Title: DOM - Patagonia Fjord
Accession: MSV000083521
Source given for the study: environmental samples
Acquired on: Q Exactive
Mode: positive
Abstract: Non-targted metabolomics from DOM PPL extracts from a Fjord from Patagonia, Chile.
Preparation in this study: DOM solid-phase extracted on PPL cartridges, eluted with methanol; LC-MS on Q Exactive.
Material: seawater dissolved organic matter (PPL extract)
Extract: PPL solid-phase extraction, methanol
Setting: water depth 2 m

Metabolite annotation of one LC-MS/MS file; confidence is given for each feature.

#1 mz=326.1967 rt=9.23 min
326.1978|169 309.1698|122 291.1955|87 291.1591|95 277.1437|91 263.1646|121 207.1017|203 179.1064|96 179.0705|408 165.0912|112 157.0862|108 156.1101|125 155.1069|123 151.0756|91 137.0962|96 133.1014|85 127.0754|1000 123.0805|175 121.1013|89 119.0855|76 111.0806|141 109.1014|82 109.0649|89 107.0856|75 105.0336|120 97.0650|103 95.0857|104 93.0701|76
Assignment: Composition C17H28NO5+; not identified further. Confidence 0.95.
Peak assignments: 93.0701 C7H9+ | 95.0857 C7H11+ | 97.0650 C6H9O+ | 105.0336 C7H5O+ | 107.0856 C8H11+ | 109.0649 C7H9O+ | 109.1014 C8H13+ | 111.0806 C7H11O+ | 119.0855 C9H11+ | 127.0754 C7H11O2+ loss of C10H17NO3 | 137.0962 C9H13O+ loss of C8H15NO4 | 151.0756 C9H11O2+ loss of C8H17NO3 | 155.1069 C9H15O2+ loss of C8H13NO3 | 157.0862 C8H13O3+ loss of C9H15NO2 | 165.0912 C10H13O2+ loss of C7H15NO3 | 179.0705 C10H11O3+ loss of C7H17NO2 | 179.1064 C11H15O2+ loss of C6H13NO3 | 207.1017 C12H15O3+ loss of C5H13NO2 | 263.1646 C16H23O3+ loss of CH5NO2 | 277.1437 C16H21O4+ loss of CH7NO | 291.1591 C17H23O4+ loss of H2O + NH3 | 309.1698 C17H25O5+ loss of NH3 | 326.1978 precursor

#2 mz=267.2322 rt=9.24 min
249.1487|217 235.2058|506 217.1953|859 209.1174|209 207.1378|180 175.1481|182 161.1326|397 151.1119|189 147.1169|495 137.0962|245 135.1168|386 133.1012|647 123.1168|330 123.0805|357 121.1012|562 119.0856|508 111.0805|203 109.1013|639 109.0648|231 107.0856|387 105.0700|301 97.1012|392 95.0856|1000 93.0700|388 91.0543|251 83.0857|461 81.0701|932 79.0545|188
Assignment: Composition C17H31O2+; not identified further. Confidence 1.00.
Peak assignments: 79.0545 C6H7+ loss of C11H24O2 | 81.0701 C6H9+ loss of C11H22O2 | 83.0857 C6H11+ loss of C11H20O2 | 91.0543 C7H7+ loss of C10H24O2 | 93.0700 C7H9+ loss of C10H22O2 | 95.0856 C7H11+ loss of C10H20O2 | 97.1012 C7H13+ loss of C10H18O2 | 105.0700 C8H9+ loss of C9H22O2 | 107.0856 C8H11+ loss of C9H20O2 | 109.0648 C7H9O+ loss of C10H22O | 109.1013 C8H13+ loss of C9H18O2 | 111.0805 C7H11O+ loss of C10H20O | 119.0856 C9H11+ loss of C8H20O2 | 123.1168 C9H15+ loss of C8H16O2 | 135.1168 C10H15+ loss of C7H16O2 | 137.0962 C9H13O+ loss of C8H18O | 151.1119 C10H15O+ loss of C7H16O | 217.1953 C16H25+ loss of CH6O2 | 235.2058 C16H27O+ loss of CH4O

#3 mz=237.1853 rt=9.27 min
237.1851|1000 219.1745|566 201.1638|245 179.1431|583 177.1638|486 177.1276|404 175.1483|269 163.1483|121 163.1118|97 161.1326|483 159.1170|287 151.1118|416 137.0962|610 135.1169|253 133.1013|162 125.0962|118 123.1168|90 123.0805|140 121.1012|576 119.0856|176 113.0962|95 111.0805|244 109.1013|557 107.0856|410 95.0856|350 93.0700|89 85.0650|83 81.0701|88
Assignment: Composition C15H25O2+; not identified further. Confidence 1.00.
Peak assignments: 81.0701 C6H9+ loss of C9H16O2 | 85.0650 C5H9O+ loss of C10H16O | 93.0700 C7H9+ loss of C8H16O2 | 95.0856 C7H11+ loss of C8H14O2 | 107.0856 C8H11+ loss of C7H14O2 | 109.1013 C8H13+ loss of C7H12O2 | 111.0805 C7H11O+ loss of C8H14O | 113.0962 C7H13O+ loss of C8H12O | 119.0856 C9H11+ loss of C6H14O2 | 123.1168 C9H15+ loss of C6H10O2 | 125.0962 C8H13O+ loss of C7H12O | 135.1169 C10H15+ loss of C5H10O2 | 137.0962 C9H13O+ loss of C6H12O | 151.1118 C10H15O+ loss of C5H10O | 159.1170 C12H15+ loss of C3H10O2 | 161.1326 C12H17+ loss of C3H8O2 | 163.1118 C11H15O+ loss of C4H10O | 163.1483 C12H19+ loss of C3H6O2 | 175.1483 C13H19+ loss of C2H6O2 | 177.1276 C12H17O+ loss of C3H8O | 177.1638 C13H21+ loss of C2H4O2 | 179.1431 C12H19O+ loss of C3H6O | 201.1638 C15H21+ loss of 2 H2O | 219.1745 C15H23O+ loss of H2O | 237.1851 precursor

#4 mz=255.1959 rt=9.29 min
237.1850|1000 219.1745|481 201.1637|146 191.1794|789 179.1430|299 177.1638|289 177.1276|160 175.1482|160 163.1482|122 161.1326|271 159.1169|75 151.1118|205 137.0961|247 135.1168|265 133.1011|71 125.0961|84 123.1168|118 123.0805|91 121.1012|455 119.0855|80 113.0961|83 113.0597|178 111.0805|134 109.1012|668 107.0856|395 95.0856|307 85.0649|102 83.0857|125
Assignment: Composition C15H27O3+; not identified further. Confidence 1.00.
Peak assignments: 83.0857 C6H11+ loss of C9H16O3 | 85.0649 C5H9O+ loss of C10H18O2 | 95.0856 C7H11+ loss of C8H16O3 | 107.0856 C8H11+ loss of C7H16O3 | 109.1012 C8H13+ loss of C7H14O3 | 111.0805 C7H11O+ loss of C8H16O2 | 113.0597 C6H9O2+ loss of C9H18O | 113.0961 C7H13O+ loss of C8H14O2 | 119.0855 C9H11+ loss of C6H16O3 | 123.1168 C9H15+ loss of C6H12O3 | 125.0961 C8H13O+ loss of C7H14O2 | 135.1168 C10H15+ loss of C5H12O3 | 137.0961 C9H13O+ loss of C6H14O2 | 151.1118 C10H15O+ loss of C5H12O2 | 159.1169 C12H15+ loss of C3H12O3 | 161.1326 C12H17+ loss of C3H10O3 | 163.1482 C12H19+ loss of C3H8O3 | 175.1482 C13H19+ loss of C2H8O3 | 177.1276 C12H17O+ loss of C3H10O2 | 177.1638 C13H21+ loss of C2H6O3 | 179.1430 C12H19O+ loss of C3H8O2 | 191.1794 C14H23+ loss of CH2O2 + H2O | 201.1637 C15H21+ loss of 3 H2O | 219.1745 C15H23O+ loss of 2 H2O | 237.1850 C15H25O2+ loss of H2O

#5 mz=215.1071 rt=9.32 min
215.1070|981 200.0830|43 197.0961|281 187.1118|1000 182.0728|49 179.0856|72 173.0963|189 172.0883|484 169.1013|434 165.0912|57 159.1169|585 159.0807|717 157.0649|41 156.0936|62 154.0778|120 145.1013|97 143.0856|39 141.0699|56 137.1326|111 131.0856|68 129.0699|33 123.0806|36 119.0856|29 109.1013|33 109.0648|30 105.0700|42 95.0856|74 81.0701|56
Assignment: Composition C14H15O2+; not identified further. Confidence 1.00.
Peak assignments: 81.0701 C6H9+ loss of C8H6O2 | 95.0856 C7H11+ loss of C7H4O2 | 105.0700 C8H9+ loss of C6H6O2 | 131.0856 C10H11+ loss of C4H4O2 | 141.0699 C11H9+ loss of C3H6O2 | 145.1013 C11H13+ loss of C3H2O2 | 154.0778 C12H10+• | 157.0649 C11H9O+ loss of C3H6O | 159.0807 C11H11O+ loss of C3H4O | 159.1169 C12H15+ loss of C2O2 | 165.0912 C10H13O2+ loss of C4H2 | 169.1013 C13H13+ loss of CH2O2 | 172.0883 C12H12O+• | 173.0963 C12H13O+ loss of C2H2O | 179.0856 C14H11+ loss of 2 H2O | 187.1118 C13H15O+ loss of CO | 197.0961 C14H13O+ loss of H2O | 215.1070 precursor
